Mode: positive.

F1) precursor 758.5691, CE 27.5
60.0816[6] "C3H10N+"
71.0738[3]
86.0971[30] "C5H12N+"
98.9846[3]
104.1075[2]
125.0001[21] "C2H6O4P+"
184.0734[100] "C5H15NO4P+"
758.5692[4] "precursor"
PC 34:2, C42H80NO8P, [M+H]+; phosphatidylcholine by its class-specific fragments.

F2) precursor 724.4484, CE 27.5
55.0552[10] "C4H7+"
67.0551[55] "C5H7+"
71.0500[46] "C4H7O+"
79.0551[17] "C6H7+"
81.0707[100] "C6H9+"
85.0656[11] "C5H9O+"
91.0549[31] "C7H7+"
93.0705[22] "C7H9+"
105.0705[15] "C8H9+"
107.0861[15] "C8H11+"
123.1172[22] "C9H15+"
133.1015[29] "C10H13+"
151.1120[15] "C10H15O+"
183.1384[10] "C11H19O2+"
301.2012[23] "C16H29O5+"
469.3168[77] "C26H45O7+"
495.3323[63]
527.3585[70] "C29H51O8+ (C6H15NO6 lost)"
C35H66NO14+; most likely C35H62O14 as [M+NH4]+. No structure assigned.

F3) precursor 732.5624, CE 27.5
55.0552[10] "C4H7+"
57.0707[10] "C4H9+"
60.0453[71] "C2H6NO+"
67.0551[14] "C5H7+"
69.0707[12] "C5H9+"
79.0549[11] "C6H7+"
81.0706[21] "C6H9+"
83.0865[9] "C6H11+"
91.0549[10] "C7H7+"
93.0706[10] "C7H9+"
95.0861[19] "C7H11+"
184.0732[11] "C9H12O4+•"
262.2531[31] "C18H32N+"
280.2635[23] "C18H34NO+"
298.2742[9] "C18H36NO2+"
534.4880[19] "C34H64NO3+ (C6H14O7 lost)"
552.4993[100] "C34H66NO4+ (C6H12O6 lost)"
570.5094[41] "C34H68NO5+ (C6H10O5 lost)"
C40H78NO10+; most likely C40H77NO10 as [M+H]+. No structure assigned.

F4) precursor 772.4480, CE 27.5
67.0551[47] "C5H7+"
69.0707[26] "C5H9+"
79.0550[42] "C6H7+"
81.0342[39] "C5H5O+"
81.0706[50] "C6H9+"
91.0549[45] "C7H7+"
93.0705[33] "C7H9+"
105.0704[36] "C8H9+"
119.0858[28] "C9H11+"
133.1014[30] "C10H13+"
193.1226[30] "C12H17O2+"
211.1329[36] "C12H19O3+"
253.1436[33] "C14H21O4+"
285.1697[44] "C15H25O5+"
291.1955[77] "C18H27O3+"
365.2325[47] "C21H33O5+"
557.3475[40]
575.3579[100] "C33H51O8+ (C6H15NO6 lost)"
C39H66NO14+; most likely C39H62O14 as [M+NH4]+. No structure assigned.

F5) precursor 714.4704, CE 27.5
60.0817[6] "C3H10N+"
71.0738[3]
86.0971[29] "C5H12N+"
98.9847[4]
104.1075[2]
125.0001[21] "C2H6O4P+"
184.0735[100] "C5H15NO4P+"
714.4708[8] "precursor"
Ion formula C38H69NO9P+; adduct and structure open.

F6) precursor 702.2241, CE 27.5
85.0291[18] "C4H5O2+"
99.0083[11] "C4H3O3+"
107.0496[13] "C7H7O+"
123.0443[11] "C7H7O2+"
135.0442[47] "C8H7O2+"
163.0391[12] "C9H7O3+"
181.0649[15] "C13H9O+"
199.0755[14] "C13H11O2+"
223.0755[11] "C15H11O2+"
233.0602[11] "C16H9O2+"
245.0810[100] "C14H13O4+"
251.0705[32] "C16H11O3+"
269.0808[26] "C16H13O4+"
279.0653[54] "C17H11O4+"
297.0758[65] "C17H13O5+"
307.0601[15] "C18H11O5+"
325.0707[74] "C18H13O6+"
343.0813[34] "C18H15O7+"
C30H40NO18+; most likely C30H36O18 as [M+NH4]+. No structure assigned.

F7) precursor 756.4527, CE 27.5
67.0551[62] "C5H7+"
69.0707[17] "C5H9+"
79.0549[33] "C6H7+"
81.0706[75] "C6H9+"
91.0549[46] "C7H7+"
93.0705[47] "C7H9+"
95.0861[20] "C7H11+"
105.0703[31] "C8H9+"
107.0860[34] "C8H11+"
109.1016[40] "C8H13+"
133.1014[54] "C10H13+"
151.1120[24] "C10H15O+"
253.1436[100] "C14H21O4+"
269.1749[48] "C15H25O4+"
291.1954[18] "C18H27O3+"
365.2325[24] "C21H33O5+"
465.2845[23] "C26H41O7+"
559.3632[75] "C33H51O7+ (C6H15NO6 lost)"
C39H66NO13+; most likely C39H62O13 as [M+NH4]+. No structure assigned.

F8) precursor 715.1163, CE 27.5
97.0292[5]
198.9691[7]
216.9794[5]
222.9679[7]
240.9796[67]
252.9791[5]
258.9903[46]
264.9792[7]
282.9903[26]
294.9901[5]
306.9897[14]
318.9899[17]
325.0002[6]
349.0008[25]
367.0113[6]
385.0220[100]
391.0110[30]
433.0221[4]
No confident match or formula.

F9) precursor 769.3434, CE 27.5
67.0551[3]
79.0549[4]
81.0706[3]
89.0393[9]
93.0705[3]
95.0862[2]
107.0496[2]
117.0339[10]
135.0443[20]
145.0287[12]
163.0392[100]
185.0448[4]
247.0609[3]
Unknown.

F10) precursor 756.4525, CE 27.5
67.0551[81] "C5H7+"
69.0707[25] "C5H9+"
79.0550[47] "C6H7+"
81.0706[92] "C6H9+"
91.0548[61] "C7H7+"
93.0705[68] "C7H9+"
95.0861[28] "C7H11+"
105.0704[46] "C8H9+"
107.0860[51] "C8H11+"
109.1016[47] "C8H13+"
133.1014[69] "C10H13+"
151.1118[32] "C10H15O+"
253.1438[100] "C14H21O4+"
269.1749[58] "C15H25O4+"
291.1955[31] "C18H27O3+"
365.2325[27] "C21H33O5+"
465.2850[44] "C26H41O7+"
559.3632[96] "C33H51O7+ (C6H15NO6 lost)"
C39H66NO13+; most likely C39H62O13 as [M+NH4]+. No structure assigned.

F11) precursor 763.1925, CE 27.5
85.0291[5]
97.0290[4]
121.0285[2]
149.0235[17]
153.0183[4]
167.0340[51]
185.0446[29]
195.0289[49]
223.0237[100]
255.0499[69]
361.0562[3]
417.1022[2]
No annotation.

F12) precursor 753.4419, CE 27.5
55.0551[38] "C4H7+"
67.0551[77] "C5H7+"
69.0707[28] "C5H9+"
71.0500[29] "C4H7O+"
79.0550[49] "C6H7+"
81.0343[43] "C5H5O+"
81.0706[100] "C6H9+"
91.0549[38] "C7H7+"
93.0705[42] "C7H9+"
95.0861[29] "C7H11+"
105.0703[37] "C8H9+"
107.0862[29] "C8H11+"
133.1014[25] "C10H13+"
291.1955[81] "C18H27O3+"
365.2324[30] "C21H33O5+"
533.3469[41] "C31H49O7+"
559.3641[61] "C33H51O7+ (C7H14O6 lost)"
735.4329[26] "C40H63O12+ (H2O lost)"
Ion formula C40H65O13+; adduct and structure open.

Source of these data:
Source given for the study: Pleuropterus multiflorus
Mass spectrometer: Q Exactive
Title: Reference metabolome of Pleuropterus multiflorus, several tissues, redundant spectra removed
